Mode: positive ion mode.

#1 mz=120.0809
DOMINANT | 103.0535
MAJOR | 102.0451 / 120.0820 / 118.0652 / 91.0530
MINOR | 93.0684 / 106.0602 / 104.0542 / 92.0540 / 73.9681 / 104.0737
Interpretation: Ion formula C8H10N+; adduct and structure open. Confidence 1.00. RT = 34 s.
Assigned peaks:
91.0530 C7H7+ loss of CH3N
102.0451 C8H6+•
103.0535 C8H7+ loss of NH3
120.0820 C8H10N+ precursor

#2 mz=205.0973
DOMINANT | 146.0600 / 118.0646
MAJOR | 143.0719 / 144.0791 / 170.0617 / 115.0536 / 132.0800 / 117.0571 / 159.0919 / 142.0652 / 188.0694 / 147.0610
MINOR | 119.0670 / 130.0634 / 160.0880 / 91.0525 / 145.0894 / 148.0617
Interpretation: Putatively Tryptophan (C11H12N2O2, [M+H]+): NC(Cc1c[nH]c2ccccc12)C(=O)O. RT = 49 s.
Assigned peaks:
115.0536 C9H7+ loss of C2H6N2O2
117.0571 C8H7N+•
118.0646 C8H8N+ (piece *c1c[nH]c2ccccc12)
132.0800 C9H10N+ (piece *Cc1c[nH]c2ccccc12)
142.0652 C10H8N+ loss of CH5NO2
143.0719 C10H9N+•
146.0600 C9H8NO+ loss of C2H5NO
159.0919 C10H11N2+ tryptophan immonium
188.0694 C11H10NO2+ loss of NH3

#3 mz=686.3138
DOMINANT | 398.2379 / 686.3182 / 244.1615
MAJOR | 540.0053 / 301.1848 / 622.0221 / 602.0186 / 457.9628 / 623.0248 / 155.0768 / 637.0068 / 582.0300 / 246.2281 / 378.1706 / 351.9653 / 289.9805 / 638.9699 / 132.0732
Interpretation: Unknown. RT = 95 s

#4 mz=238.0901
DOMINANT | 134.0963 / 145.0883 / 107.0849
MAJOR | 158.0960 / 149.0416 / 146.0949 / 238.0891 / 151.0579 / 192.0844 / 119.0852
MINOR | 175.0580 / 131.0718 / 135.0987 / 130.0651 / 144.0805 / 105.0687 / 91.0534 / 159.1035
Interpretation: Likely formula C12H15NO2S ([M+H]+, ion C12H16NO2S+). Likely class: Carboxylic acids and derivatives. Confidence 0.98. RT = 254 s.
Assigned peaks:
91.0534 C7H7+
105.0687 C8H9+
107.0849 C8H11+
119.0852 C9H11+
130.0651 C9H8N+
131.0718 C9H9N+•
134.0963 C9H12N+
144.0805 C10H10N+ loss of C2H6O2S
145.0883 C10H11N+•
149.0416 C9H9S+ loss of C3H7NO2
151.0579 C9H11S+ loss of C3H5NO2
158.0960 C11H12N+ loss of CH4O2S
175.0580 C11H11S+ loss of CH5NO2
192.0844 C11H14NS+ loss of CH2O2
238.0891 C12H16NO2S+ precursor
Candidates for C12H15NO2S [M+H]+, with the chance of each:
0.16 2-(3,4-dimethylphenyl)-1,3-thiazolidine-4-carboxylic acid, Cc1ccc(C2NC(C(=O)O)CS2)cc1C
0.16 2-(3,5-dimethylphenyl)-1,3-thiazolidine-4-carboxylic acid, Cc1cc(C)cc(C2NC(C(=O)O)CS2)c1
0.68 none of these

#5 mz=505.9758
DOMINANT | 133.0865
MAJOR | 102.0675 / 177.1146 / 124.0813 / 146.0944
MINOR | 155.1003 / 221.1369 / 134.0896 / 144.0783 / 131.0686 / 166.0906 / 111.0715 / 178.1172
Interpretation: Not annotated. RT = 321 s

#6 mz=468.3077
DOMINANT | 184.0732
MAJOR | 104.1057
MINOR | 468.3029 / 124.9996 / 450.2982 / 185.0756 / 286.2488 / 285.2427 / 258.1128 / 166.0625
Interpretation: Lipid: LPC 14:0 (C22H46NO7P, [M+H]+). RT = 481 s.
Assigned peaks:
104.1057 C5H14NO+
124.9996 C2H6O4P+
166.0625 C5H13NO3P+
184.0732 C5H15NO4P+
285.2427 C17H33O3+
450.2982 C22H45NO6P+ loss of H2O
468.3029 C22H47NO7P+ precursor

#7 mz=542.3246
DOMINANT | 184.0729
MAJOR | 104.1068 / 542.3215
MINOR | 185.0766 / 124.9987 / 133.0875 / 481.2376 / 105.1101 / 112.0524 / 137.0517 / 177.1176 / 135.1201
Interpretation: [M+H]+ of LPC 20:5, C28H48NO7P (rule-based lipid annotation). RT = 496 s.
Assigned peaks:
104.1068 C5H14NO+
124.9987 C2H6O4P+
184.0729 C5H15NO4P+
542.3215 C28H49NO7P+ precursor

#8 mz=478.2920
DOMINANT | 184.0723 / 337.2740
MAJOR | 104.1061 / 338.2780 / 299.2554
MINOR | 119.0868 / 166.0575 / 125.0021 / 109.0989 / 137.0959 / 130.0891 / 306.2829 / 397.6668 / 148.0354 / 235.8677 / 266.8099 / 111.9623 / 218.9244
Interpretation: Ion formula C23H45NO7P+; adduct and structure open. Likely class: Glycerophospholipids. Confidence 0.95. RT = 505 s.
Assigned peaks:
104.1061 C5H14NO+
137.0959 C9H13O+
184.0723 C5H15NO4P+
299.2554 C18H35O3+
337.2740 C21H37O3+

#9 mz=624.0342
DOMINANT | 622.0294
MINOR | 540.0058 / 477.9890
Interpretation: No annotation. RT = 513 s

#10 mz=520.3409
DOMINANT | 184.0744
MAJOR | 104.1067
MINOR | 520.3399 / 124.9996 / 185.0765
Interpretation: [M+H]+ of LPC 18:2, C26H50NO7P (rule-based lipid annotation). The chain is known only by its carbons and double bonds. RT = 515 s.
Assigned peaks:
104.1067 C5H14NO+
124.9996 C2H6O4P+
184.0744 C12H10NO+
520.3399 C26H51NO7P+ precursor

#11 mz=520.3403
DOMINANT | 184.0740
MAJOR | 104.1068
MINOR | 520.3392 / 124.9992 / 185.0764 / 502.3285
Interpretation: LPC 18:2, C26H50NO7P, [M+H]+; lysophosphatidylcholine by its class-specific fragments. Double-bond position and branching are not determined. RT = 516 s.
Assigned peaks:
104.1068 C5H14NO+
124.9992 C2H6O4P+
502.3285 C26H49NO6P+ loss of H2O
520.3392 C26H51NO7P+ precursor

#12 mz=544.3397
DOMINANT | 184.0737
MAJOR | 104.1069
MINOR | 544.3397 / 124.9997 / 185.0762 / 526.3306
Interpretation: Fragments are those of a lysophosphatidylcholine. Mass fits LPC 20:4, C28H50NO7P, as [M+H]+. RT = 518 s.
Assigned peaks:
104.1069 C5H14NO+
124.9997 C2H6O4P+
184.0737 C5H15NO4P+
526.3306 C28H49NO6P+ loss of H2O
544.3397 C28H51NO7P+ precursor

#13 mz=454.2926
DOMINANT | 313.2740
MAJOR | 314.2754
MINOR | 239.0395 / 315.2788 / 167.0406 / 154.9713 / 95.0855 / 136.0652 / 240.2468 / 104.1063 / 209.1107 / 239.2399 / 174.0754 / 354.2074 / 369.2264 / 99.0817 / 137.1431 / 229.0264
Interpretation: [M+H]+ of LPE 16:0, C21H44NO7P (rule-based lipid annotation). The spectrum gives chain length, not branching or attachment site. RT = 519 s.
Assigned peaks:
95.0855 C7H11+
174.0754 C7H12NO4+
313.2740 C19H37O3+

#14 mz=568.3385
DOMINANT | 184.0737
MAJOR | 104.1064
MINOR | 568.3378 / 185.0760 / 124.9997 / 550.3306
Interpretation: Lipid: LPC 22:6 (C30H50NO7P, [M+H]+). RT = 520 s.
Assigned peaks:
104.1064 C5H14NO+
124.9997 C2H6O4P+
184.0737 C5H15NO4P+
550.3306 C30H49NO6P+ loss of H2O
568.3378 C30H51NO7P+ precursor

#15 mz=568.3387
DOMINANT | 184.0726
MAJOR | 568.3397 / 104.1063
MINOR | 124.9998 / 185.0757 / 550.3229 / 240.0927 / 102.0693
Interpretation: Lipid: LPC 22:6 (C30H50NO7P, [M+H]+). The chain is known only by its carbons and double bonds. RT = 521 s.
Assigned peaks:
104.1063 C5H14NO+
124.9998 C2H6O4P+
184.0726 C5H15NO4P+
568.3397 C30H51NO7P+ precursor

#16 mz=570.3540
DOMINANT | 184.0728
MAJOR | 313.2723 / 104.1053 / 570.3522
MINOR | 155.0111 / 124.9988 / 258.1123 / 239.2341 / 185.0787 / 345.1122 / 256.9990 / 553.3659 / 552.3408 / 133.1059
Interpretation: Lipid: LPC 22:5 (C30H52NO7P, [M+H]+). RT = 531 s.
Assigned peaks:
124.9988 C2H6O4P+
155.0111 C3H8O5P+
184.0728 C5H15NO4P+
258.1123 C15H16NO3+
313.2723 C19H37O3+
552.3408 C30H51NO6P+ loss of H2O
570.3522 C30H53NO7P+ precursor

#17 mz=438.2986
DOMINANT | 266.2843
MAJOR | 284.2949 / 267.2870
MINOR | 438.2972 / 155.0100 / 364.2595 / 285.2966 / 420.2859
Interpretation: Lipid LPE O-16:1 (C21H44NO6P, [M+H]+), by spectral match. Double-bond position and branching are not determined. RT = 540 s.
Assigned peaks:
155.0100 C3H8O5P+
266.2843 C18H36N+
284.2949 C18H38NO+
364.2595 C18H39NO4P+ loss of C3H6O2
420.2859 C21H43NO5P+ loss of H2O
438.2972 C21H45NO6P+ precursor

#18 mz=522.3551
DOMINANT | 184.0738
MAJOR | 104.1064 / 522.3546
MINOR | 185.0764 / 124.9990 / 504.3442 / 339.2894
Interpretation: LPC 18:1, C26H52NO7P, [M+H]+; lysophosphatidylcholine by its class-specific fragments. RT = 542 s.
Assigned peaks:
104.1064 C5H14NO+
124.9990 C2H6O4P+
184.0738 C5H15NO4P+
339.2894 C21H39O3+
504.3442 C26H51NO6P+ loss of H2O
522.3546 C26H53NO7P+ precursor

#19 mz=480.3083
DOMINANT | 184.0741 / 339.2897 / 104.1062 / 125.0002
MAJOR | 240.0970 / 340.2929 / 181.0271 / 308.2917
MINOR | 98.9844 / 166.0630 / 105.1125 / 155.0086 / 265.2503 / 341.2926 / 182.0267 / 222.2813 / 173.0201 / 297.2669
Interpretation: Ion formula C23H47NO7P+; adduct and structure open. Confidence 1.00. RT = 542 s.
Assigned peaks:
98.9844 H4O4P+
104.1062 C5H14NO+
125.0002 C2H6O4P+
166.0630 C5H13NO3P+
173.0201 C3H10O6P+
265.2503 C18H33O+
339.2897 C21H39O3+

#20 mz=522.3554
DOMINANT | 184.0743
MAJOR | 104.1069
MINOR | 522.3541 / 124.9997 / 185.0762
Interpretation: Fragments are those of a lysophosphatidylcholine. Mass fits LPC 18:1, C26H52NO7P, as [M+H]+. RT = 543 s.
Assigned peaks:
104.1069 C5H14NO+
124.9997 C2H6O4P+
184.0743 C12H10NO+
522.3541 C26H53NO7P+ precursor

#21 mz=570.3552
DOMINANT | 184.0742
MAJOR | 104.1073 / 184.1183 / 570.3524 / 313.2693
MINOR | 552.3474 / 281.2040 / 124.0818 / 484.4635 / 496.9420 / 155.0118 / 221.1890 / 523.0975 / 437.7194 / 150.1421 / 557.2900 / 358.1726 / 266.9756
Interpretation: Level 3: LPC 22:5 | C30H52NO7P | [M+H]+. RT = 544 s.
Assigned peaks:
104.1073 C5H14NO+
221.1890 C15H25O+
552.3474 C30H51NO6P+ loss of H2O
570.3524 C30H53NO7P+ precursor

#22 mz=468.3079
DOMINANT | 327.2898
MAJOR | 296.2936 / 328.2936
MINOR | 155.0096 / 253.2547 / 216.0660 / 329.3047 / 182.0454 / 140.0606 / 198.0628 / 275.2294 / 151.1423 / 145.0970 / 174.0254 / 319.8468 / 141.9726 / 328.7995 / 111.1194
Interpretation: LPE 17:0, C22H46NO7P, [M+H]+; lysophosphatidylethanolamine by its class-specific fragments. RT = 548 s.
Assigned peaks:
155.0096 C3H8O5P+
182.0454 C8H8NO4+
296.2936 C19H38NO+
327.2898 C20H39O3+
329.3047 C20H41O3+

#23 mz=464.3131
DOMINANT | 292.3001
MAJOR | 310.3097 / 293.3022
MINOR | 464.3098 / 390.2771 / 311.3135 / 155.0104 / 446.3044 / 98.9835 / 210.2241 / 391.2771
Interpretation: C23H46NO6P, [M+H]+: LPE O-18:2 or an isomer (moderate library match). Double-bond position and branching are not determined. RT = 553 s.
Assigned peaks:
155.0104 C3H8O5P+
292.3001 C20H38N+
310.3097 C20H40NO+
390.2771 C20H41NO4P+ loss of C3H6O2
446.3044 C23H45NO5P+ loss of H2O
464.3098 C23H47NO6P+ precursor

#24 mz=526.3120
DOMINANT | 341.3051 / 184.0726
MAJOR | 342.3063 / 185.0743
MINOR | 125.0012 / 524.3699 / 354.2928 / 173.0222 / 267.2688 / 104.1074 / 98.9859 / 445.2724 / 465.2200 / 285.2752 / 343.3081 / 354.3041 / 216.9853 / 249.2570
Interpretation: Lipid LPS 18:0 (C24H48NO9P, [M+H]+); chains and positions are not fixed. Confidence 0.91. RT = 571 s.
Assigned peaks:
104.1074 C5H14NO+
184.0726 C5H15NO4P+
249.2570 C18H33+
267.2688 C18H35O+
341.3051 C21H41O3+
445.2724 C23H42O6P+ loss of CH7NO3

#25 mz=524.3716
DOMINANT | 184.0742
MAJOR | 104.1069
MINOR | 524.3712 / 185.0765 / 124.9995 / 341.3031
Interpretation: Lipid: LPC 18:0 (C26H54NO7P, [M+H]+). RT = 575 s.
Assigned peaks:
104.1069 C5H14NO+
124.9995 C2H6O4P+
341.3031 C21H41O3+
524.3712 C26H55NO7P+ precursor

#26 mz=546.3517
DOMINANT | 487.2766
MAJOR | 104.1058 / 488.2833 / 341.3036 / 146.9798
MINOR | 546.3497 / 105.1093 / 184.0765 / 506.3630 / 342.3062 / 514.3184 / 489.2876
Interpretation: Tentative: LPC 18:0 (C26H54NO7P, [M+Na]+). RT = 576 s.
Assigned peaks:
104.1058 C5H14NO+
184.0765 C12H10NO+
341.3036 C21H41O3+
487.2766 C23H45NaO7P+ loss of C3H9N
546.3497 C26H54NNaO7P+ precursor

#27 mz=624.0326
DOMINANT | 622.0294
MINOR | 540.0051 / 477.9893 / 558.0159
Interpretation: Unknown. RT = 606 s

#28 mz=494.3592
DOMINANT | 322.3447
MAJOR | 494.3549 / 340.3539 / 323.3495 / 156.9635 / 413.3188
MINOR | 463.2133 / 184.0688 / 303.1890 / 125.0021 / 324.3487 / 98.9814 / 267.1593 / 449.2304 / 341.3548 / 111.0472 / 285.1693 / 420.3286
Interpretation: Ion formula C25H53NO6P+; adduct and structure open. Confidence 0.99. RT = 637 s.
Assigned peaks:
322.3447 C22H44N+
413.3188 C24H46O3P+ loss of CH7NO3
494.3549 C25H53NO6P+ precursor

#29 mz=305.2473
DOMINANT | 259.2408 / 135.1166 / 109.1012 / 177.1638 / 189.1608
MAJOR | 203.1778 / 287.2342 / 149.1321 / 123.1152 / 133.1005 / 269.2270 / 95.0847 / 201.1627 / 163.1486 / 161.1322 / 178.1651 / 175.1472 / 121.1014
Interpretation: Ion formula C20H33O2+; adduct and structure open. Confidence 1.00. RT = 664 s.
Assigned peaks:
95.0847 C7H11+
109.1012 C8H13+
121.1014 C9H13+
133.1005 C10H13+
135.1166 C10H15+
149.1321 C11H17+
161.1322 C12H17+
163.1486 C12H19+
175.1472 C13H19+
177.1638 C13H21+
201.1627 C15H21+
203.1778 C15H23+
259.2408 C19H31+ loss of CH2O2
269.2270 C20H29+ loss of 2 H2O

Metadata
Source: Homo sapiens
Mass spectrometer: maXis
Material: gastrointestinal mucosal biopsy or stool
Method: aqueous extract, maXis
Project: Human dataset
